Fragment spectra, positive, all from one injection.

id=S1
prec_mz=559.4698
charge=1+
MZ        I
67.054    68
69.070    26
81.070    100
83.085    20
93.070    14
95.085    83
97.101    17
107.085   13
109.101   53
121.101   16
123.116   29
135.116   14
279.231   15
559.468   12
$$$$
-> Best ion formula, uncertain: C36H63O4+. Retention time: 10.4 min.
Peak formulas, by exact mass: 67.054: C5H7+; 69.070: C5H9+; 81.070: C6H9+; 83.085: C6H11+; 93.070: C7H9+; 95.085: C7H11+; 97.101: C7H13+; 107.085: C8H11+; 109.101: C8H13+; 123.116: C9H15+; 135.116: C10H15+; 279.231: C18H31O2+; 559.468: C36H63O4+ (precursor)

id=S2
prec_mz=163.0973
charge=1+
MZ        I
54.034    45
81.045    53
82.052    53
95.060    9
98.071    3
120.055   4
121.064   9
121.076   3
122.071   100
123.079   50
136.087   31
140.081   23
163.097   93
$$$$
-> Composition C8H11N4+; not identified further. Retention time: 10.4 min.
Peak formulas, by exact mass: 54.034: C3H4N+; 81.045: C4H5N2+ (loss of C4H6N2); 95.060: C5H7N2+ (loss of C3H4N2); 122.071: C6H8N3+ (loss of C2H3N); 123.079: C6H9N3+•; 136.087: C7H10N3+ (loss of HCN); 163.097: C8H11N4+ (precursor)

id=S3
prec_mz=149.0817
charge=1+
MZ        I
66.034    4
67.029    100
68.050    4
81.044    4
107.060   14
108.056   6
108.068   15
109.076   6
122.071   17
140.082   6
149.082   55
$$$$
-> Composition C7H9N4+; not identified further. Retention time: 10.4 min.
Peak formulas, by exact mass: 66.034: C4H4N+ (loss of C3H5N3); 67.029: C3H3N2+ (loss of C4H6N2); 68.050: C4H6N+ (loss of C3H3N3); 107.060: C6H7N2+ (loss of CH2N2); 108.056: C5H6N3+ (loss of C2H3N); 108.068: C6H8N2+•; 109.076: C6H9N2+ (loss of CN2); 122.071: C6H8N3+ (loss of HCN); 149.082: C7H9N4+ (precursor)

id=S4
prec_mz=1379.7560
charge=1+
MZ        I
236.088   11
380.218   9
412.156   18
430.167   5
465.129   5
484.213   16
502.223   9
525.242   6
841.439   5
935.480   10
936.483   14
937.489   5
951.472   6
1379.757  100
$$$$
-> Unassigned. Retention time: 10.5 min.

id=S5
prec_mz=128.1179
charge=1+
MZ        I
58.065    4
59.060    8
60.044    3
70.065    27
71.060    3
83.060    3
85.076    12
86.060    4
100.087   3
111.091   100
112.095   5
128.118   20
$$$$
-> Composition C6H14N3+; not identified further. Retention time: 10.4 min.
Peak formulas, by exact mass: 59.060: C2H7N2+ (loss of C4H7N); 70.065: C4H8N+ (loss of C2H6N2); 85.076: C4H9N2+ (loss of C2H5N); 111.091: C6H11N2+ (loss of NH3); 128.118: C6H14N3+ (precursor)
Ranked candidates for C6H13N3 [M+H]+: 2-(2-methyl-4,5-dihydroimidazol-1-yl)ethanamine, CC1=NCCN1CCN (10%); none of these (90%)

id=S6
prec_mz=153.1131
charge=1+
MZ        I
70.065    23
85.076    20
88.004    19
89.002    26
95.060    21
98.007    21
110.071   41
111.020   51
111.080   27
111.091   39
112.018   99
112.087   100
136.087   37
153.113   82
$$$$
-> Composition C7H13N4+; not identified further. Retention time: 10.4 min.
Peak formulas, by exact mass: 70.065: C4H8N+ (loss of C3H5N3); 85.076: C4H9N2+ (loss of C3H4N2); 95.060: C5H7N2+ (loss of C2H6N2); 110.071: C5H8N3+ (loss of C2H5N); 111.091: C6H11N2+ (loss of CH2N2); 112.087: C5H10N3+ (loss of C2H3N); 136.087: C7H10N3+ (loss of NH3); 153.113: C7H13N4+ (precursor)

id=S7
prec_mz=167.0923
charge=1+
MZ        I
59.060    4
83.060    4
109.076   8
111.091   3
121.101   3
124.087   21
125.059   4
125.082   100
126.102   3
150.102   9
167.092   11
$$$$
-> C7H11N4O+; most likely C7H10N4O as [M+H]+. No structure assigned. Retention time: 10.4 min.
Peak formulas, by exact mass: 109.076: C6H9N2+ (loss of CH2N2O); 124.087: C6H10N3+ (loss of HNCO); 125.082: C5H9N4+ (loss of C2H2O); 167.092: C7H11N4O+ (precursor)
Ranked candidates for C7H10N4O [M+H]+: CC(=O)Nc1nc(C)nc(C)n1 (in silico) (6%); CC(=O)Nc1nnc(C)c(C)n1 (in silico) (5%); N-[6-(methylamino)pyrimidin-4-yl]acetamide, CNc1cc(NC(C)=O)ncn1 (4%); none of these (85%)

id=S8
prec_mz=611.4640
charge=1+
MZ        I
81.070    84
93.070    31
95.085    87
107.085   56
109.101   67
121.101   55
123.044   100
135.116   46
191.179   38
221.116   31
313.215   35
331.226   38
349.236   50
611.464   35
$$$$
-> Best ion formula, uncertain: C39H63O5+. This ion alone may not settle the call. Retention time: 10.4 min.
Peak formulas, by exact mass: 81.070: C6H9+; 93.070: C7H9+; 95.085: C7H11+; 107.085: C8H11+; 109.101: C8H13+; 123.044: C7H7O2+; 135.116: C10H15+; 191.179: C14H23+; 221.116: C13H17O3+; 313.215: C21H29O2+; 331.226: C21H31O3+; 349.236: C21H33O4+; 611.464: C39H63O5+ (precursor)

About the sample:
Source: Alternaria
Mass spectrometer: Q Exactive
Study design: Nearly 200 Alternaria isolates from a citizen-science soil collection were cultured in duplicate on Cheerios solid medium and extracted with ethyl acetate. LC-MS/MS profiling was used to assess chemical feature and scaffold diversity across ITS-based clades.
Time: 3 weeks
Method: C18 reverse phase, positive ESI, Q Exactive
Extract: ethyl acetate
Material: fungal culture extract
Dataset: Chemical and Genetic Fungal Diversity
Repository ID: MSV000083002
